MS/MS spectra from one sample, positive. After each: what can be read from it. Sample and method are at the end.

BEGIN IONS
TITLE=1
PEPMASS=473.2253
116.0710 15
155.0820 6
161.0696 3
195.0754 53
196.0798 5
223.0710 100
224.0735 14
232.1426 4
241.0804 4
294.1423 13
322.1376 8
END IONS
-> Unknown. tR 1.0 min.

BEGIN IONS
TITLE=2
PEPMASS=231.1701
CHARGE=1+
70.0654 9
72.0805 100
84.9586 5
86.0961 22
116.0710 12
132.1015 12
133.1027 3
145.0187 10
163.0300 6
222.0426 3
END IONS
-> Likely formula C11H22N2O3 ([M+H]+, ion C11H23N2O3+). tR 1.1 min.
Possible structures for C11H22N2O3 [M+H]+ (probability): Valylleucine, CC(C)CC(NC(=O)C(N)C(C)C)C(=O)O: 0.08; ValylIsoleucine, CCC(C)C(NC(=O)C(N)C(C)C)C(=O)O: 0.05; other: 0.87
Fragment ions: 70.0654 = C4H8N+; 72.0805 = C4H10N+; 86.0961 = C5H12N+; 116.0710 = C5H10NO2+; 132.1015 = C6H14NO2+ loss of C5H9NO

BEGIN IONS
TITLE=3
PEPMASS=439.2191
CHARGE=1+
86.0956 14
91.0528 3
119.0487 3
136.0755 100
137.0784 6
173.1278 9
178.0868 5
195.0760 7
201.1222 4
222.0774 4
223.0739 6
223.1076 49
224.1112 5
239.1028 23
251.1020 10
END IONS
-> Likely formula C20H30N4O7 ([M+H]+, ion C20H31N4O7+). tR 1.2 min.
Possible structures for C20H30N4O7 [M+H]+ (probability): CC(C)CC(N)C(=O)NC(CO)C(=O)NC(Cc1ccc(O)cc1)C(=O)NCC(=O)O (in silico): 0.11; CCC(C)C(N)C(=O)NC(CO)C(=O)NC(Cc1ccc(O)cc1)C(=O)NCC(=O)O (in silico): 0.06; other: 0.83
Fragment ions: 86.0956 = C5H12N+; 136.0755 = C8H10NO+; 173.1278 = C8H17N2O2+; 195.0760 = C9H11N2O3+; 201.1222 = C9H17N2O3+; 223.0739 = C15H11O2+; 223.1076 = C11H15N2O3+; 239.1028 = C11H15N2O4+; 251.1020 = C12H15N2O4+

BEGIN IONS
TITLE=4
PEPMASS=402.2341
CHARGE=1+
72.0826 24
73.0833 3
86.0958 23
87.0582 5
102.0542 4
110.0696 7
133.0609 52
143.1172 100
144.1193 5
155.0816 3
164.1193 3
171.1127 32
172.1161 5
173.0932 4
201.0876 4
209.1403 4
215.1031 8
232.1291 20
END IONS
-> Likely formula C17H31N5O6 ([M+H]+, ion C17H32N5O6+). tR 1.4 min.
Fragment ions: 86.0958 = C5H12N+; 102.0542 = C4H8NO2+; 133.0609 = C4H9N2O3+; 143.1172 = C7H15N2O+; 171.1127 = C8H15N2O2+; 232.1291 = C9H18N3O4+

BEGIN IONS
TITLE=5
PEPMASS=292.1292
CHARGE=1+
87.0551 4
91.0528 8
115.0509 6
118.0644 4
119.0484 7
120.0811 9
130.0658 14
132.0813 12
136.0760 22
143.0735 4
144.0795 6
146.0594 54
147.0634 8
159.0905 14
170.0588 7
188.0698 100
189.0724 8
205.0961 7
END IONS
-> Composition C14H18N3O4+; not identified further. Likely class: Carboxylic acids and derivatives. tR 1.4 min.
Possible structures for C14H17N3O4 [M+H]+ (probability): NC(CO)C(=O)NC(Cc1c[nH]c2ccccc12)C(=O)O: 0.30; Trp-Ser, NC(Cc1c[nH]c2ccccc12)C(=O)NC(CO)C(=O)O: 0.03; other: 0.67
Fragment ions: 87.0551 = C3H7N2O+; 118.0644 = C8H8N+; 119.0484 = C8H7O+; 120.0811 = C8H10N+; 132.0813 = C9H10N+; 136.0760 = C8H10NO+; 144.0795 = C10H10N+; 146.0594 = C9H8NO+; 159.0905 = C10H11N2+; 170.0588 = C11H8NO+; 188.0698 = C11H10NO2+; 205.0961 = C11H13N2O2+ loss of C3H5NO2

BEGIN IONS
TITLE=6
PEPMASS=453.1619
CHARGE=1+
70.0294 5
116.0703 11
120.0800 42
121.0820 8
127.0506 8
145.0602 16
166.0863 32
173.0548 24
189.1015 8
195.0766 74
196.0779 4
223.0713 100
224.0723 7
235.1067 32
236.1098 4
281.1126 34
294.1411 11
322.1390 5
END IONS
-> Likely formula C19H24N4O9 ([M+H]+, ion C19H25N4O9+). tR 1.5 min.
Possible structures for C19H24N4O9 [M+H]+ (probability): NC(CC(=O)O)C(=O)NCC(=O)NC(CC(=O)O)C(=O)NC(Cc1ccccc1)C(=O)O (in silico): 0.08; NCC(=O)NC(CC(=O)O)C(=O)NC(CC(=O)O)C(=O)NC(Cc1ccccc1)C(=O)O (in silico): 0.07; other: 0.85
Fragment ions: 70.0294 = C3H4NO+; 116.0703 = C5H10NO2+; 120.0800 = C8H10N+; 127.0506 = C5H7N2O2+; 145.0602 = C5H9N2O3+; 166.0863 = C9H12NO2+; 173.0548 = C6H9N2O4+; 189.1015 = C11H13N2O+; 195.0766 = C9H11N2O3+; 223.0713 = C10H11N2O4+; 235.1067 = C12H15N2O3+; 281.1126 = C13H17N2O5+; 322.1390 = C15H20N3O5+

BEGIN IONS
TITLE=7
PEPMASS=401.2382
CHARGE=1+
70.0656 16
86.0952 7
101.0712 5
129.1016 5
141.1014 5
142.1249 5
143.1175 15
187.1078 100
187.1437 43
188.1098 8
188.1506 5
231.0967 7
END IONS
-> Likely formula C18H32N4O6 ([M+H]+, ion C18H33N4O6+). Likely class: Polypeptides. tR 1.5 min.
Possible structures for C18H32N4O6 [M+H]+ (probability): CCC(C)C(NC(=O)C(N)C(C)O)C(=O)N1CCCC1C(=O)NC(C)C(=O)O (in silico): 0.08; CC(C)CC(NC(=O)C(N)C(C)O)C(=O)N1CCCC1C(=O)NC(C)C(=O)O (in silico): 0.06; other: 0.86
Fragment ions: 70.0656 = C4H8N+; 86.0952 = C5H12N+; 101.0712 = C4H9N2O+; 129.1016 = C6H13N2O+; 141.1014 = C7H13N2O+; 143.1175 = C7H15N2O+; 187.1078 = C8H15N2O3+; 187.1437 = C9H19N2O2+; 231.0967 = C9H15N2O5+

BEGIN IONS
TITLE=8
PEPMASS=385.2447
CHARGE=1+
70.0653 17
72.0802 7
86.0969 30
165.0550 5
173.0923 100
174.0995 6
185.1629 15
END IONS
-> Likely formula C18H32N4O5 ([M+H]+, ion C18H33N4O5+). tR 1.6 min.
Possible structures for C18H32N4O5 [M+H]+ (probability): CC(C)CC(NC(=O)C(N)C(C)C)C(=O)N1CCCC1C(=O)NCC(=O)O: 0.11; CCC(C)C(NC(=O)C(N)C(C)C)C(=O)N1CCCC1C(=O)NCC(=O)O (in silico): 0.04; other: 0.85
Fragment ions: 70.0653 = C4H8N+; 72.0802 = C4H10N+; 86.0969 = C5H12N+; 165.0550 = C9H9O3+; 173.0923 = C7H13N2O3+

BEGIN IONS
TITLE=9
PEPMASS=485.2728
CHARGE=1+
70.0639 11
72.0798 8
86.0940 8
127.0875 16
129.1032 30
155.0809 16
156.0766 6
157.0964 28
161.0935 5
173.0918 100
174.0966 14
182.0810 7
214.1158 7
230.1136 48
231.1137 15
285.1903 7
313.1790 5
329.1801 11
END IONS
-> Likely formula C21H36N6O7 ([M+H]+, ion C21H37N6O7+). Likely class: Polypeptides. tR 1.6 min.
Possible structures for C21H36N6O7 [M+H]+ (probability): CC(C)C(NC(=O)CN)C(=O)NC(C(=O)NCC(=O)N1CCCC1C(=O)NCC(=O)O)C(C)C (in silico): 0.11; other: 0.89
Fragment ions: 72.0798 = C4H10N+; 155.0809 = C7H11N2O2+; 156.0766 = C6H10N3O2+; 157.0964 = C7H13N2O2+; 173.0918 = C7H13N2O3+; 182.0810 = C9H12NO3+; 230.1136 = C9H16N3O4+; 285.1903 = C13H25N4O3+; 329.1801 = C14H25N4O5+

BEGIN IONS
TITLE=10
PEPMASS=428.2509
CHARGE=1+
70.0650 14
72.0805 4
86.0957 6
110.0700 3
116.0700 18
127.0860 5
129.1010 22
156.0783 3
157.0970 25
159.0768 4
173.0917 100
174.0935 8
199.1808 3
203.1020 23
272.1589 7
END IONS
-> Likely formula C19H33N5O6 ([M+H]+, ion C19H34N5O6+). Likely class: Polypeptides. tR 2.3 min.
Possible structures for C19H33N5O6 [M+H]+ (probability): CC(C)C(NC(=O)CN)C(=O)NC(C(=O)NCC(=O)N1CCCC1C(=O)O)C(C)C (in silico): 0.17; CC(C)C(N)C(=O)NCC(=O)NC(C(=O)NCC(=O)N1CCCC1C(=O)O)C(C)C (in silico): 0.05; other: 0.78
Fragment ions: 70.0650 = C4H8N+; 72.0805 = C4H10N+; 86.0957 = C5H12N+; 116.0700 = C5H10NO2+; 127.0860 = C6H11N2O+; 129.1010 = C6H13N2O+; 157.0970 = C7H13N2O2+; 159.0768 = C6H11N2O3+; 173.0917 = C7H13N2O3+; 203.1020 = C8H15N2O4+; 272.1589 = C12H22N3O4+

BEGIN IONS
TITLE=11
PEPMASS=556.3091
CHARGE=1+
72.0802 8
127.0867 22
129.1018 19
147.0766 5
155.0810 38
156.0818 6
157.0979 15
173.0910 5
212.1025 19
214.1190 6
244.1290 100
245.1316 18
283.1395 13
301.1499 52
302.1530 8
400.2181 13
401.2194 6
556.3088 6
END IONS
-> Likely formula C24H41N7O8 ([M+H]+, ion C24H42N7O8+). Likely class: Polypeptides. tR 2.3 min.
Fragment ions: 72.0802 = C4H10N+; 127.0867 = C6H11N2O+; 129.1018 = C6H13N2O+; 147.0766 = C5H11N2O3+; 155.0810 = C7H11N2O2+; 173.0910 = C7H13N2O3+; 212.1025 = C9H14N3O3+; 283.1395 = C12H19N4O4+; 301.1499 = C12H21N4O5+; 400.2181 = C17H30N5O6+; 556.3088 = C24H42N7O8+ precursor

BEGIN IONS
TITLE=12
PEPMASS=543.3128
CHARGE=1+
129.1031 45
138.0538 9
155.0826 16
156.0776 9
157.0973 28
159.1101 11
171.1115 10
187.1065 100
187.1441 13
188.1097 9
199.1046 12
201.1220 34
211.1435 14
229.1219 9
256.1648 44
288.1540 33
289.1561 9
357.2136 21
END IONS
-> Likely formula C24H42N6O8 ([M+H]+, ion C24H43N6O8+). tR 2.4 min.
Fragment ions: 138.0538 = C7H8NO2+; 157.0973 = C7H13N2O2+; 171.1115 = C8H15N2O2+; 187.1065 = C8H15N2O3+; 187.1441 = C9H19N2O2+; 201.1220 = C9H17N2O3+; 211.1435 = C11H19N2O2+; 229.1219 = C15H17O2+; 256.1648 = C12H22N3O3+; 288.1540 = C12H22N3O5+

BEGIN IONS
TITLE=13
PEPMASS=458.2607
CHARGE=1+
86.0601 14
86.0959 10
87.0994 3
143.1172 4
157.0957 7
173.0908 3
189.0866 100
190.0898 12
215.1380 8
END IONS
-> Composition C20H36N5O7+; not identified further. Likely class: Carboxylic acids and derivatives. tR 2.4 min.
Fragment ions: 86.0601 = C4H8NO+; 86.0959 = C5H12N+; 189.0866 = C7H13N2O4+; 215.1380 = C10H19N2O3+

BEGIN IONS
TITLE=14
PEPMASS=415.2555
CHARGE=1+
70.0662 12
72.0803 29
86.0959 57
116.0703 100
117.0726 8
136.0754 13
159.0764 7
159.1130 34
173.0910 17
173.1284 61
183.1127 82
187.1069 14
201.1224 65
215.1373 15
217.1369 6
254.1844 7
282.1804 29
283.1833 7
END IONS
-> Likely formula C19H34N4O6 ([M+H]+, ion C19H35N4O6+). tR 2.6 min.
Possible structures for C19H34N4O6 [M+H]+ (probability): CC(C)CC(N)C(=O)NC(CO)C(=O)NC(C(=O)N1CCCC1C(=O)O)C(C)C (in silico): 0.09; CCC(C)C(N)C(=O)NC(CO)C(=O)NC(C(=O)N1CCCC1C(=O)O)C(C)C (in silico): 0.05; other: 0.86
Fragment ions: 72.0803 = C4H10N+; 86.0959 = C5H12N+; 116.0703 = C5H10NO2+; 136.0754 = C8H10NO+; 159.0764 = C6H11N2O3+; 159.1130 = C7H15N2O2+; 173.0910 = C7H13N2O3+; 173.1284 = C8H17N2O2+; 183.1127 = C9H15N2O2+; 187.1069 = C8H15N2O3+; 201.1224 = C9H17N2O3+; 215.1373 = C10H19N2O3+; 254.1844 = C13H24N3O2+; 282.1804 = C14H24N3O3+

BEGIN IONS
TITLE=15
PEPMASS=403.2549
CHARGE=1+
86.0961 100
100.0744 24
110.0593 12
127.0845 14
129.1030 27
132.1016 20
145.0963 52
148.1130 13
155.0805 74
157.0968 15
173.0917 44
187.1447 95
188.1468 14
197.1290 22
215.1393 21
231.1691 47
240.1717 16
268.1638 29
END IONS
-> Likely formula C18H34N4O6 ([M+H]+, ion C18H35N4O6+). tR 2.6 min.
Fragment ions: 86.0961 = C5H12N+; 110.0593 = C6H8NO+; 132.1016 = C6H14NO2+; 145.0963 = C6H13N2O2+; 155.0805 = C7H11N2O2+; 157.0968 = C7H13N2O2+; 173.0917 = C7H13N2O3+; 215.1393 = C10H19N2O3+; 231.1691 = C11H23N2O3+; 268.1638 = C13H22N3O3+

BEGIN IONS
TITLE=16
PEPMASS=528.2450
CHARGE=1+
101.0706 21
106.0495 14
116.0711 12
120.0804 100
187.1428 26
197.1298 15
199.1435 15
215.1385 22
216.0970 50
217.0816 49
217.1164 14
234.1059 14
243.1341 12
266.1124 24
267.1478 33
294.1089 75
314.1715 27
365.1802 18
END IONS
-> Likely formula C26H33N5O7 ([M+H]+, ion C26H34N5O7+). tR 2.7 min.
Possible structures for C26H33N5O7 [M+H]+ (probability): NC(=O)CCC(NC(=O)C(Cc1ccccc1)NC(=O)C(N)Cc1ccccc1)C(=O)NC(CO)C(=O)O (in silico): 0.22; other: 0.78
Fragment ions: 101.0706 = C4H9N2O+; 106.0495 = C3H8NO3+; 116.0711 = C5H10NO2+; 120.0804 = C8H10N+; 187.1428 = C9H19N2O2+; 199.1435 = C10H19N2O2+; 215.1385 = C10H19N2O3+; 216.0970 = C8H14N3O4+; 217.0816 = C8H13N2O5+; 243.1341 = C11H19N2O4+; 266.1124 = C12H16N3O4+; 267.1478 = C17H19N2O+; 365.1802 = C17H25N4O5+

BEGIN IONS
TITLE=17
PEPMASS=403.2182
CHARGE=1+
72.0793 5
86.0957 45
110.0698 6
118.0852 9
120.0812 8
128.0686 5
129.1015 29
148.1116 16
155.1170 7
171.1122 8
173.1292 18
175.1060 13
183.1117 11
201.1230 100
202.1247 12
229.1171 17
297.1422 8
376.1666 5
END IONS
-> Likely formula C17H30N4O7 ([M+H]+, ion C17H31N4O7+). tR 2.8 min.
Possible structures for C17H30N4O7 [M+H]+ (probability): CC(C)CC(NC(=O)C(N)CC(=O)O)C(=O)NCC(=O)NC(C(=O)O)C(C)C (in silico): 0.05; CCC(C)C(NC(=O)C(N)CC(=O)O)C(=O)NCC(=O)NC(C(=O)O)C(C)C (in silico): 0.05; other: 0.90
Fragment ions: 86.0957 = C5H12N+; 118.0852 = C5H12NO2+; 120.0812 = C8H10N+; 129.1015 = C6H13N2O+; 148.1116 = C10H14N+; 155.1170 = C8H15N2O+; 171.1122 = C8H15N2O2+; 183.1117 = C9H15N2O2+; 201.1230 = C9H17N2O3+; 229.1171 = C10H17N2O4+; 297.1422 = C14H21N2O5+

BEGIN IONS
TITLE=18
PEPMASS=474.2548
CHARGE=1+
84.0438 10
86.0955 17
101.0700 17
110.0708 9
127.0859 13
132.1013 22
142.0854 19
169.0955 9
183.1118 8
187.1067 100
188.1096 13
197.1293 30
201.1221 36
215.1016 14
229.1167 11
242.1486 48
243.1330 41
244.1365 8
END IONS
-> Composition C20H36N5O8+; not identified further. tR 2.8 min.
Fragment ions: 84.0438 = C4H6NO+; 86.0955 = C5H12N+; 101.0700 = C4H9N2O+; 110.0708 = C5H8N3+; 127.0859 = C6H11N2O+; 132.1013 = C6H14NO2+; 142.0854 = C7H12NO2+; 183.1118 = C9H15N2O2+; 187.1067 = C8H15N2O3+; 201.1221 = C9H17N2O3+; 215.1016 = C9H15N2O4+; 229.1167 = C10H17N2O4+; 242.1486 = C11H20N3O3+; 243.1330 = C11H19N2O4+

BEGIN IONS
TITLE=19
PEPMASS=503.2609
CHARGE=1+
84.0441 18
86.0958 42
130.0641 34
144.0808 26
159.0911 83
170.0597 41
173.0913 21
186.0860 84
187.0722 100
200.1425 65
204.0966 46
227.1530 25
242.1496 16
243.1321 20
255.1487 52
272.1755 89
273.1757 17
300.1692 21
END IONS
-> Likely formula C24H34N6O6 ([M+H]+, ion C24H35N6O6+). tR 2.9 min.
Possible structures for C24H34N6O6 [M+H]+ (probability): CC(C)CC(NC(=O)C(N)Cc1c[nH]c2ccccc12)C(=O)NC(CCC(N)=O)C(=O)NCC(=O)O (in silico): 0.14; CCC(C)C(NC(=O)C(N)Cc1c[nH]c2ccccc12)C(=O)NC(CCC(N)=O)C(=O)NCC(=O)O (in silico): 0.05; other: 0.81
Fragment ions: 84.0441 = C4H6NO+; 86.0958 = C5H12N+; 130.0641 = C9H8N+; 144.0808 = C10H10N+; 159.0911 = C10H11N2+; 170.0597 = C11H8NO+; 173.0913 = C7H13N2O3+; 186.0860 = C7H12N3O3+; 187.0722 = C8H7N6+; 200.1425 = C14H18N+; 204.0966 = C7H14N3O4+; 227.1530 = C15H19N2+; 242.1496 = C11H20N3O3+; 255.1487 = C16H19N2O+; 272.1755 = C16H22N3O+; 300.1692 = C17H22N3O2+

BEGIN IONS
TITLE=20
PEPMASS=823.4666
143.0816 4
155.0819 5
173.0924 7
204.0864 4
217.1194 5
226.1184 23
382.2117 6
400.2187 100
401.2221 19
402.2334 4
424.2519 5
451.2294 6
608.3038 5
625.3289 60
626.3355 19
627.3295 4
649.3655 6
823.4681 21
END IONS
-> No confident match or formula. tR 2.9 min.

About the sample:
Organism: Acinonyx jubatus
MS platform: maXis
Preparation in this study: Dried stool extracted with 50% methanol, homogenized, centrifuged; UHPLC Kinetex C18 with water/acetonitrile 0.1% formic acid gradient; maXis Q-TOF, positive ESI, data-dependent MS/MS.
Sample: health: healthy; treatment: pre-transition diet; material: feces
Study: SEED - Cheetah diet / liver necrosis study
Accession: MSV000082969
